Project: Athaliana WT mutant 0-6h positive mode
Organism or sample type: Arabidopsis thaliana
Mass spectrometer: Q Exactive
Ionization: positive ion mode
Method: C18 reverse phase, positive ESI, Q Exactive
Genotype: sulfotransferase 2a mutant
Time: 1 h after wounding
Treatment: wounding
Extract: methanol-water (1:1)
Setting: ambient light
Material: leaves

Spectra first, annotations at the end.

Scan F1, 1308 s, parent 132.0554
53.039 4
54.035 17 C3H4N+ (loss of C4H2N2)
61.011 8
64.019 17 C4H2N+ (loss of C3H4N2)
72.938 5
78.034 15 C5H4N+ (loss of C2H2N2)
82.029 9
88.005 5
89.003 15
91.030 29 C5H3N2+ (loss of C2H3N)
92.037 7 C5H4N2+•
98.008 5
105.045 47 C6H5N2+ (loss of HCN)
112.018 5
112.036 14
113.964 14
117.960 7
132.056 100 precursor
Scan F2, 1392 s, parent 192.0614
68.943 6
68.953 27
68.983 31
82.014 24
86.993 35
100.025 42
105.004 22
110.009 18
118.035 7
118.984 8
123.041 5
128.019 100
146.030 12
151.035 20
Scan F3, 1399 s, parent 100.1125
55.055 13 C4H7+ (loss of C2H7N)
56.050 8 C3H6N+ (loss of C3H8)
57.045 45
57.071 80 C4H9+ (loss of C2H5N)
58.041 22
58.066 70 C3H8N+ (loss of C3H6)
72.045 4
72.081 11 C4H10N+ (loss of C2H4)
82.066 9
83.025 46
83.086 9 C6H11+ (loss of NH3)
100.112 100 precursor
Scan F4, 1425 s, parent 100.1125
55.019 4
55.055 18 C4H7+ (loss of C2H7N)
56.014 3
56.050 7 C3H6N+ (loss of C3H8)
57.045 65
57.071 68 C4H9+ (loss of C2H5N)
58.029 3
58.041 23
58.066 53 C3H8N+ (loss of C3H6)
72.045 3
72.082 8 C4H10N+ (loss of C2H4)
82.066 7
83.025 67
83.086 18 C6H11+ (loss of NH3)
100.112 100 precursor

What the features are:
F1 (132.0554): The ion is C7H6N3+.
F2 (192.0614): Unknown.
F3 (100.1125): Ion C6H14N+, likely [M+H]+ of C6H13N; structure open. Confidence 0.91.
F4 (100.1125): Ion C6H14N+, likely [M+H]+ of C6H13N; structure open.
